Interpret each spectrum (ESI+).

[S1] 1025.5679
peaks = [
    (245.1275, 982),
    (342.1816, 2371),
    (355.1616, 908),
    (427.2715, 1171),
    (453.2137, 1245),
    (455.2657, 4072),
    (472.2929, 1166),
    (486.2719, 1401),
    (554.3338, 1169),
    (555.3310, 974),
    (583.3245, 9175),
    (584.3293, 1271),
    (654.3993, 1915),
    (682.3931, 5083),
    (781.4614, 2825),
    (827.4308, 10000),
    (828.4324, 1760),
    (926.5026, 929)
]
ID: Unknown. Retention time: 223 s.

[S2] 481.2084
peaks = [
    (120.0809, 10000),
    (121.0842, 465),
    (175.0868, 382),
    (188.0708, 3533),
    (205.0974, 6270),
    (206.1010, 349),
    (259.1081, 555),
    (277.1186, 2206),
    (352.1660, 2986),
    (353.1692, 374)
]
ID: Likely formula C25H28N4O6 ([M+H]+, ion C25H29N4O6+). Class: Carboxylic acids and derivatives. Confidence 0.95. Retention time: 210 s.
Peaks:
  352.1660 C20H22N3O3+
  277.1186 C14H17N2O4+
  259.1081 C14H15N2O3+
  205.0974 C11H13N2O2+
  188.0708 C11H10NO2+
  120.0809 C8H10N+
Chance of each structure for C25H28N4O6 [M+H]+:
  NC(CCC(=O)NC(Cc1ccccc1)C(=O)NC(Cc1c[nH]c2ccccc12)C(=O)O)C(=O)O (in silico), p=0.15
  NC(Cc1ccccc1)C(=O)NC(CCC(=O)O)C(=O)NC(Cc1c[nH]c2ccccc12)C(=O)O, p=0.04
  something else, p=0.81

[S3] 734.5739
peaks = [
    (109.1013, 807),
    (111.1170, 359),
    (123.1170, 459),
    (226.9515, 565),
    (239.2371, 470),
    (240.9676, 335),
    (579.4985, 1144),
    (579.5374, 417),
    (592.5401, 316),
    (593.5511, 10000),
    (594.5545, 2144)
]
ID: Composition C40H81NO8P+; not identified further. Class: Glycerophospholipids. Confidence 0.99. Retention time: 645 s.
Peaks:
  593.5511 C38H73O4+
  579.5374 C37H71O4+
  579.4985 C36H67O5+
  239.2371 C16H31O+
  123.1170 C9H15+
  109.1013 C8H13+

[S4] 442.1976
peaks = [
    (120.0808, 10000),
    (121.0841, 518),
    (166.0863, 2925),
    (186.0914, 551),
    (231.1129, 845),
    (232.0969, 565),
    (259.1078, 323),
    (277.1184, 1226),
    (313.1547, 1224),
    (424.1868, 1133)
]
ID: Likely formula C23H27N3O6 ([M+H]+, ion C23H28N3O6+). Class: Carboxylic acids and derivatives. Confidence 1.00. Retention time: 202 s.
Peaks:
  424.1868 C23H26N3O5+ loss of H2O
  313.1547 C18H21N2O3+
  277.1184 C14H17N2O4+
  232.0969 C13H14NO3+
  231.1129 C13H15N2O2+
  186.0914 C12H12NO+
  166.0863 C9H12NO2+
  120.0808 C8H10N+
Chance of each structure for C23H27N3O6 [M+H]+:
  NC(CCC(=O)NC(Cc1ccccc1)C(=O)NC(Cc1ccccc1)C(=O)O)C(=O)O (in silico), p=0.09
  NC(CCC(=O)NC(Cc1ccccc1)C(=O)O)C(=O)NC(Cc1ccccc1)C(=O)O (in silico), p=0.08
  Glu-Phe-Phe, NC(CCC(=O)O)C(=O)NC(Cc1ccccc1)C(=O)NC(Cc1ccccc1)C(=O)O, p=0.04
  something else, p=0.79

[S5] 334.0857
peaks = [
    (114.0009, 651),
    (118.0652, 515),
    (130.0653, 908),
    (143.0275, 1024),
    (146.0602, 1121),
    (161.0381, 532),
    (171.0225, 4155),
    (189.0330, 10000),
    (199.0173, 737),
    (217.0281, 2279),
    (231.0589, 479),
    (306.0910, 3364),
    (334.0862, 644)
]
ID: Likely formula C15H15N3O4S ([M+H]+, ion C15H16N3O4S+). Class: Carboxylic acids and derivatives. Confidence 0.88. Retention time: 187 s.
Peaks:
  334.0862 C15H16N3O4S+ (precursor)
  306.0910 C14H16N3O3S+ loss of CO
  231.0589 C12H11N2OS+
  217.0281 C7H9N2O4S+
  199.0173 C7H7N2O3S+
  146.0602 C9H8NO+
  143.0275 C5H7N2OS+
  130.0653 C9H8N+
  118.0652 C8H8N+
  114.0009 C4H4NOS+
Chance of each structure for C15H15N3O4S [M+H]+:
  O=C(O)CNC(=O)C1CSC(c2c[nH]c3ccccc23)C(=O)N1 (in silico), p=0.15
  O=CN1C(C(=O)NCC(=O)O)CSC1c1c[nH]c2ccccc12 (in silico), p=0.03
  something else, p=0.82

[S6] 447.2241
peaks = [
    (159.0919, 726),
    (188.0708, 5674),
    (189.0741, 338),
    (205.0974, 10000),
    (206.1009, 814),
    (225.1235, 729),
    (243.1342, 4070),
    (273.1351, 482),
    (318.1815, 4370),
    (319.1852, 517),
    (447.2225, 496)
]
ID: Likely formula C22H30N4O6 ([M+H]+, ion C22H31N4O6+). Confidence 1.00. Retention time: 198 s.
Peaks:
  447.2225 C22H31N4O6+ (precursor)
  318.1815 C17H24N3O3+
  273.1351 C14H17N4O2+
  243.1342 C11H19N2O4+
  225.1235 C11H17N2O3+
  205.0974 C11H13N2O2+
  188.0708 C11H10NO2+
  159.0919 C10H11N2+

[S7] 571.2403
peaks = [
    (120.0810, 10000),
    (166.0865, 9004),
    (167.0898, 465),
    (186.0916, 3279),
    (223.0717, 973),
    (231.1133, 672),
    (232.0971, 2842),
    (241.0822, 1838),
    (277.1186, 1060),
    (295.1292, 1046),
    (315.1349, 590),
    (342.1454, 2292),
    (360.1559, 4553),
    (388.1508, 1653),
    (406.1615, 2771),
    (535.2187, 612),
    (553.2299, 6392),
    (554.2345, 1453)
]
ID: Likely formula C28H34N4O9 ([M+H]+, ion C28H35N4O9+). Confidence 0.97. Retention time: 210 s.
Peaks:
  553.2299 C28H33N4O8+ loss of H2O
  535.2187 C28H31N4O7+ loss of 2 H2O
  406.1615 C19H24N3O7+
  388.1508 C19H22N3O6+
  360.1559 C18H22N3O5+
  342.1454 C18H20N3O4+
  315.1349 C17H19N2O4+
  295.1292 C14H19N2O5+
  277.1186 C14H17N2O4+
  241.0822 C10H13N2O5+
  232.0971 C13H14NO3+
  231.1133 C13H15N2O2+
  223.0717 C10H11N2O4+
  186.0916 C12H12NO+
  166.0865 C9H12NO2+
  120.0810 C8H10N+

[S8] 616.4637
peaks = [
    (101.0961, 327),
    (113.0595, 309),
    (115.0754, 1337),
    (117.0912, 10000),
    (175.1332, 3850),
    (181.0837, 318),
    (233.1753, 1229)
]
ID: PPG (10), CC(O)COC(C)COC(C)COC(C)COC(C)COC(C)COC(C)COC(C)COC(C)COC(C)CO or a close isomer (C30H62O11, [M+NH4]+). Class: Organooxygen compounds. Confidence 0.92. Retention time: 359 s.
Peaks:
  233.1753 C12H25O4+
  175.1332 C9H19O3+
  117.0912 C6H13O2+
  115.0754 C6H11O2+
Chance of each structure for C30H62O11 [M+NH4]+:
  PPG (10), CC(O)COC(C)COC(C)COC(C)COC(C)COC(C)COC(C)COC(C)COC(C)COC(C)CO, p=0.46
  CC(O)COC(C)COC(C)COC(C)COC(C)COCC(C)OCC(C)OCC(C)OCC(C)OCC(C)O, p=0.10
  something else, p=0.44

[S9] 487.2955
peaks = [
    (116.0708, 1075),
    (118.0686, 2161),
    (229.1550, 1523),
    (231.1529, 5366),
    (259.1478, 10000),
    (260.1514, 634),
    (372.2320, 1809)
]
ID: No confident match or formula. Retention time: 197 s.

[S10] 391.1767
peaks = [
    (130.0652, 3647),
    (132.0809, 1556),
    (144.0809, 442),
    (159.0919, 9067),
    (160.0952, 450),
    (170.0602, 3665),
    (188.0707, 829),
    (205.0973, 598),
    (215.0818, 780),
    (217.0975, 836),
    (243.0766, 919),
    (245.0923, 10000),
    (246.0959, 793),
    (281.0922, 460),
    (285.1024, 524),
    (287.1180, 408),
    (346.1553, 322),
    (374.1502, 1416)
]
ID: C22H22N4O3, seen as [M+H]+. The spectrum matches H-trp-trp-oh, NC(Cc1c[nH]c2ccccc12)C(=O)NC(Cc1c[nH]c2ccccc12)C(=O)O (MSI level 2). Retention time: 201 s.
Peaks:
  374.1502 C22H20N3O3+ loss of NH3
  346.1553 C21H20N3O2+ loss of CH3NO
  287.1180 C19H15N2O+
  285.1024 C19H13N2O+
  281.0922 C16H13N2O3+
  245.0923 C13H13N2O3+
  243.0766 C13H11N2O3+
  217.0975 C12H13N2O2+
  215.0818 C12H11N2O2+
  205.0973 C11H13N2O2+
  188.0707 C11H10NO2+
  170.0602 C11H8NO+
  159.0919 C10H11N2+ tryptophan immonium
  144.0809 C10H10N+
  132.0809 C9H10N+
  130.0652 C9H8N+ indolylmethyl (quinolinium)

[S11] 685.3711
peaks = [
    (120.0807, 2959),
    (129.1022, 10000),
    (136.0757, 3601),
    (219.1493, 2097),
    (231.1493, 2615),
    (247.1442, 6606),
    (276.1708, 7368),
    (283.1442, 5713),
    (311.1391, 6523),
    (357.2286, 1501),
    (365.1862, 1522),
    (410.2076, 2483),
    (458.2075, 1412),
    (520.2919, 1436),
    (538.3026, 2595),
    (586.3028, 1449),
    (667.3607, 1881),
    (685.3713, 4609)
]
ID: Likely formula C38H48N6O6 ([M+H]+, ion C38H49N6O6+). Class: Carboxylic acids and derivatives. Confidence 1.00. Retention time: 277 s.
Peaks:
  685.3713 C38H49N6O6+ (precursor)
  667.3607 C38H47N6O5+ loss of H2O
  586.3028 C33H40N5O5+ loss of C5H9NO
  538.3026 C29H40N5O5+
  520.2919 C29H38N5O4+
  458.2075 C27H28N3O4+
  410.2076 C23H28N3O4+
  365.1862 C22H25N2O3+
  311.1391 C18H19N2O3+
  283.1442 C17H19N2O2+
  276.1708 C15H22N3O2+
  247.1442 C14H19N2O2+
  231.1493 C14H19N2O+
  219.1493 C13H19N2O+
  136.0757 C8H10NO+
  120.0807 C8H10N+

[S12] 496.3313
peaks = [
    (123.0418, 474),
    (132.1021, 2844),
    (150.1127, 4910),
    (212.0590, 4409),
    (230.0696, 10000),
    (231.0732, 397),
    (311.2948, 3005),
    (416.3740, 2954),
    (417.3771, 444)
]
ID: Likely formula C24H49NO7S ([M+H]+, ion C24H50NO7S+). Confidence 0.92. Retention time: 483 s.
Peaks:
  416.3740 C24H50NO4+ loss of SO3
  311.2948 C20H39O2+
  230.0696 C6H16NO6S+
  212.0590 C6H14NO5S+
  150.1127 C6H16NO3+
  132.1021 C6H14NO2+
Chance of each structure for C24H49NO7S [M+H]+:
  CCCCCCCCCCCCCCCCCC(=O)OCCN(CCO)CCOS(=O)(=O)O (in silico), p=0.21
  something else, p=0.79

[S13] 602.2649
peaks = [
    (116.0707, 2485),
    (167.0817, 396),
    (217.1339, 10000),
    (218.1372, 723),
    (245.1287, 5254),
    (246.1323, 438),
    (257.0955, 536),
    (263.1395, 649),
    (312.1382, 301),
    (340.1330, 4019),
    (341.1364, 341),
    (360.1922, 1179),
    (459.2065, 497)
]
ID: Likely formula C29H39N5O7S ([M+H]+, ion C29H40N5O7S+). Confidence 1.00. Retention time: 229 s.
Peaks:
  459.2065 C23H31N4O4S+
  340.1330 C15H22N3O4S+
  263.1395 C14H19N2O3+
  245.1287 C14H17N2O2+
  217.1339 C13H17N2O+
  116.0707 C5H10NO2+
Chance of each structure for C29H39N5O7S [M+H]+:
  CSCCC(NC(=O)C1CCC(=O)N1)C(=O)N1CCCC1C(=O)NC(Cc1ccccc1)C(=O)N1CCCC1C(=O)O (in silico), p=0.22
  something else, p=0.78

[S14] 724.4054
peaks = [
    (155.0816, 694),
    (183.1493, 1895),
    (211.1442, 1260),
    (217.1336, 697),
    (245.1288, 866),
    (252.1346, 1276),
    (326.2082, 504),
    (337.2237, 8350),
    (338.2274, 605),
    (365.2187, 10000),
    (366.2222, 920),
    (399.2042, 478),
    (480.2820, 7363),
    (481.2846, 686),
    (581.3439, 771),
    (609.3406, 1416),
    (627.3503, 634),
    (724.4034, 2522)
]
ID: Likely formula C37H53N7O8 ([M+H]+, ion C37H54N7O8+). Class: Polypeptides. Confidence 0.98. Retention time: 216 s.
Peaks:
  724.4034 C37H54N7O8+ (precursor)
  627.3503 C32H47N6O7+ loss of C5H7NO
  581.3439 C31H45N6O5+
  480.2820 C23H38N5O6+
  252.1346 C12H18N3O3+
  245.1288 C14H17N2O2+
  217.1336 C13H17N2O+
  211.1442 C11H19N2O2+
  183.1493 C10H19N2O+
  155.0816 C7H11N2O2+
Chance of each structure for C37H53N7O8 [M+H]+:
  CCC(C)C(NC(=O)C1CCCN1C(=O)CNC(=O)C1CCCN1C(=O)C(Cc1ccccc1)NC(=O)C1CCCN1)C(=O)N1CCCC1C(=O)O (in silico), p=0.15
  CC(C)CC(NC(=O)C1CCCN1C(=O)CNC(=O)C1CCCN1C(=O)C(Cc1ccccc1)NC(=O)C1CCCN1)C(=O)N1CCCC1C(=O)O (in silico), p=0.03
  something else, p=0.82

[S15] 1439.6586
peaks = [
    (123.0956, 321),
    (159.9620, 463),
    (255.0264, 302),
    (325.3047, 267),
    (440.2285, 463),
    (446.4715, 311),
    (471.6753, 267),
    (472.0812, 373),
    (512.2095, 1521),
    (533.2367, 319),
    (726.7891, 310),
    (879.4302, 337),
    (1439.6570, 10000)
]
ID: Not annotated. Retention time: 192 s.

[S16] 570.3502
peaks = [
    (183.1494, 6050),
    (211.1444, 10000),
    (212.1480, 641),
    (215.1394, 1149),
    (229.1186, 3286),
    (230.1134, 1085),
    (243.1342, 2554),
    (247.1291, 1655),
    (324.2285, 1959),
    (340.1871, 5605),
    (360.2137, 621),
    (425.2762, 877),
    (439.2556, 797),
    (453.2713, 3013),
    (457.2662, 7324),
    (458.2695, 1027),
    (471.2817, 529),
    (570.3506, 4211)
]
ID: Likely formula C27H47N5O8 ([M+H]+, ion C27H48N5O8+). Class: Polypeptides. Confidence 1.00. Retention time: 188 s.
Peaks:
  570.3506 C27H48N5O8+ (precursor)
  471.2817 C22H39N4O7+ loss of C5H9NO
  457.2662 C21H37N4O7+
  453.2713 C22H37N4O6+
  439.2556 C21H35N4O6+
  425.2762 C21H37N4O5+
  360.2137 C16H30N3O6+
  340.1871 C16H26N3O5+
  324.2285 C17H30N3O3+
  247.1291 C10H19N2O5+
  243.1342 C11H19N2O4+
  230.1134 C9H16N3O4+
  229.1186 C10H17N2O4+
  215.1394 C10H19N2O3+
  211.1444 C11H19N2O2+
  183.1494 C10H19N2O+

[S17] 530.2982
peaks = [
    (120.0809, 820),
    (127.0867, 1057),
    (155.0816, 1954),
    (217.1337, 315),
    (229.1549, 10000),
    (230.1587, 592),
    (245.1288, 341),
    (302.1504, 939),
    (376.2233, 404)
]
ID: Likely formula C27H39N5O6 ([M+H]+, ion C27H40N5O6+). Class: Polypeptides. Confidence 0.97. Retention time: 216 s.
Peaks:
  376.2233 C20H30N3O4+
  302.1504 C16H20N3O3+
  229.1549 C11H21N2O3+
  155.0816 C7H11N2O2+
  127.0867 C6H11N2O+
  120.0809 C8H10N+
Chance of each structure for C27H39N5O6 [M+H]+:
  CCC(C)C(NC(=O)C1CCCN1C(=O)C(Cc1ccccc1)NC(=O)C1CCCN1C(=O)CN)C(=O)O, p=0.49
  CC(C)CC(NC(=O)C1CCCN1C(=O)C(Cc1ccccc1)NC(=O)C1CCCN1C(=O)CN)C(=O)O, p=0.21
  something else, p=0.30

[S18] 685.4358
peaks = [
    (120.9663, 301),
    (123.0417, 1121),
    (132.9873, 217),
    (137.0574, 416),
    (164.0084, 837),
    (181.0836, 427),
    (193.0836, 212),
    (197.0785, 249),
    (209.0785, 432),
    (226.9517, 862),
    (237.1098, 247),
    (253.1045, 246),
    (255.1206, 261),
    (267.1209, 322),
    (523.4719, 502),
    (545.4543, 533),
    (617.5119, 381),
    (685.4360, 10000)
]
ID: Unassigned. Retention time: 644 s.

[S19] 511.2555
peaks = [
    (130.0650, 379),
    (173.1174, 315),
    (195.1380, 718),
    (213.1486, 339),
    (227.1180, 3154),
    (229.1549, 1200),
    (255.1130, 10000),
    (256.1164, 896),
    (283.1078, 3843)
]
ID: Likely formula C27H34N4O6 ([M+H]+, ion C27H35N4O6+). Confidence 0.94. Retention time: 267 s.
Peaks:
  283.1078 C16H15N2O3+
  255.1130 C15H15N2O2+
  229.1549 C11H21N2O3+
  227.1180 C14H15N2O+
  195.1380 C12H19O2+

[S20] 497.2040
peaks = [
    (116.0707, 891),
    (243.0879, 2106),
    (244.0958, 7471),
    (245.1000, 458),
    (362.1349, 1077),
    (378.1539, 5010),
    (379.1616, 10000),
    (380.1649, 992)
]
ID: No confident match or formula. Retention time: 214 s.

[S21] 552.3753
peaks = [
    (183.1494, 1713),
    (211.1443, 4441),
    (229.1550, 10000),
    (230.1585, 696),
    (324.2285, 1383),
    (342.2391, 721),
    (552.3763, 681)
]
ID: Likely formula C28H49N5O6 ([M+H]+, ion C28H50N5O6+). Confidence 0.98. Retention time: 229 s.
Peaks:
  552.3763 C28H50N5O6+ (precursor)
  342.2391 C17H32N3O4+
  324.2285 C17H30N3O3+
  229.1550 C11H21N2O3+
  211.1443 C11H19N2O2+
  183.1494 C10H19N2O+
Chance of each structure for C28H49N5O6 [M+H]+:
  CC(C)CC(N)C(=O)N1CCCC1C(=O)NC(CC(C)C)C(=O)N1CCCC1C(=O)NC(CC(C)C)C(=O)O, p=0.33
  CCC(C)C(N)C(=O)N1CCCC1C(=O)NC(C(=O)N1CCCC1C(=O)NC(C(=O)O)C(C)CC)C(C)CC (in silico), p=0.10
  something else, p=0.57

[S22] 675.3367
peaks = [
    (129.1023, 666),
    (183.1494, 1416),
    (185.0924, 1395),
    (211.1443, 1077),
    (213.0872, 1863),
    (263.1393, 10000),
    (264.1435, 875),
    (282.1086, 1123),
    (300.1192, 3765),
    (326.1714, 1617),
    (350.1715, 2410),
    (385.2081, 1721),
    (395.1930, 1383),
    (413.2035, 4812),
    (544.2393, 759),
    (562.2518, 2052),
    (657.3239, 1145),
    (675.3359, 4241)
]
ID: Likely formula C32H46N6O10 ([M+H]+, ion C32H47N6O10+). Confidence 0.94. Retention time: 190 s.
Peaks:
  675.3359 C32H47N6O10+ (precursor)
  657.3239 C32H45N6O9+ loss of H2O
  544.2393 C26H34N5O8+
  413.2035 C18H29N4O7+
  350.1715 C17H24N3O5+
  326.1714 C15H24N3O5+
  300.1192 C12H18N3O6+
  282.1086 C12H16N3O5+
  263.1393 C14H19N2O3+
  211.1443 C11H19N2O2+
  185.0924 C8H13N2O3+
  183.1494 C10H19N2O+

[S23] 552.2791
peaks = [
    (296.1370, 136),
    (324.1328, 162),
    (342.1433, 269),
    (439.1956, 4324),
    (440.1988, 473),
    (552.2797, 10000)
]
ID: Likely formula C27H39N5O6 ([M+Na]+, ion C27H39N5NaO6+). Class: Polypeptides. Confidence 0.99. Retention time: 207 s.
Chance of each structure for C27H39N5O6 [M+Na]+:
  CCC(C)C(NC(=O)C1CCCN1C(=O)C(Cc1ccccc1)NC(=O)C1CCCN1C(=O)CN)C(=O)O, p=0.48
  CC(C)CC(NC(=O)C1CCCN1C(=O)C(Cc1ccccc1)NC(=O)C1CCCN1C(=O)CN)C(=O)O, p=0.11
  something else, p=0.41

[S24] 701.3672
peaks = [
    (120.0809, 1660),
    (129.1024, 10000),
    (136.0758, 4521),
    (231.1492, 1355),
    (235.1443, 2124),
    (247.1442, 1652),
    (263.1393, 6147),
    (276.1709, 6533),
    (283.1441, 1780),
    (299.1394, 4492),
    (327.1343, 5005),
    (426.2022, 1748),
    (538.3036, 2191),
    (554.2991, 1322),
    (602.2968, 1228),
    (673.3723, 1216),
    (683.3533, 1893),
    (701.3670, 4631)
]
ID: Likely formula C38H48N6O7 ([M+H]+, ion C38H49N6O7+). Class: Carboxylic acids and derivatives. Confidence 1.00. Retention time: 237 s.
Peaks:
  701.3670 C38H49N6O7+ (precursor)
  683.3533 C38H47N6O6+ loss of H2O
  673.3723 C37H49N6O6+ loss of CO
  602.2968 C33H40N5O6+ loss of C5H9NO
  426.2022 C23H28N3O5+
  299.1394 C17H19N2O3+
  283.1441 C17H19N2O2+
  276.1709 C15H22N3O2+
  263.1393 C14H19N2O3+
  247.1442 C14H19N2O2+
  235.1443 C13H19N2O2+
  231.1492 C14H19N2O+
  136.0758 C8H10NO+
  120.0809 C8H10N+

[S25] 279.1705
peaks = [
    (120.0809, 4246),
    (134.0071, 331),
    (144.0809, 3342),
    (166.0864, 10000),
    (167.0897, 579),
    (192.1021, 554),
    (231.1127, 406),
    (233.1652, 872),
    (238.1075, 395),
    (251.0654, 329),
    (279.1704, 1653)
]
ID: Composition C15H23N2O3+; not identified further. Class: Carboxylic acids and derivatives. Confidence 1.00. Retention time: 194 s.
Peaks:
  279.1704 C15H23N2O3+ (precursor)
  233.1652 C14H21N2O+ loss of CH2O2
  231.1127 C13H15N2O2+ loss of C2H8O
  192.1021 C11H14NO2+ loss of C4H9NO
  166.0864 C9H12NO2+
  144.0809 C10H10N+
  120.0809 C8H10N+

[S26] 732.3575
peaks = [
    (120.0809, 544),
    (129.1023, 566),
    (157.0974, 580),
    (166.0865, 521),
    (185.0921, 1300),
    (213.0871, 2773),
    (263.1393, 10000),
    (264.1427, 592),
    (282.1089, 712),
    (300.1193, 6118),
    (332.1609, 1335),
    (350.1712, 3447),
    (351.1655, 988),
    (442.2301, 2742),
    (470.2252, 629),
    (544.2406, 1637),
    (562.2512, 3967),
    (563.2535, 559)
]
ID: Likely formula C34H49N7O11 ([M+H]+, ion C34H50N7O11+). Confidence 0.97. Retention time: 199 s.
Peaks:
  562.2512 C26H36N5O9+
  544.2406 C26H34N5O8+
  470.2252 C20H32N5O8+
  263.1393 C14H19N2O3+
  213.0871 C9H13N2O4+
  185.0921 C8H13N2O3+
  166.0865 C9H12NO2+
  157.0974 C7H13N2O2+
  120.0809 C8H10N+

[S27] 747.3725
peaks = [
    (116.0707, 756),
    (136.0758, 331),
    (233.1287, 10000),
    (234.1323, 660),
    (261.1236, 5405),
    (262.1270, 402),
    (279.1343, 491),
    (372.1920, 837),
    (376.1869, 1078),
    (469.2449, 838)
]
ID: Likely formula C39H50N6O9 ([M+H]+, ion C39H51N6O9+). Confidence 0.96. Retention time: 254 s.
Peaks:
  376.1869 C19H26N3O5+
  372.1920 C20H26N3O4+
  261.1236 C14H17N2O3+
  233.1287 C13H17N2O2+
  116.0707 C5H10NO2+

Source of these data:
Organism: Streptomyces sp.
Instrument: Q Exactive
Preparation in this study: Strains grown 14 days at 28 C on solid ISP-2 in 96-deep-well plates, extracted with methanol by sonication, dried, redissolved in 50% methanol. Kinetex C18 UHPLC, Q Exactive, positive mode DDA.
Medium: ISP-2 agar
Material: culture extract
Method: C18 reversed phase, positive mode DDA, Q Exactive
Time: 14 days
Extract: methanol
Study: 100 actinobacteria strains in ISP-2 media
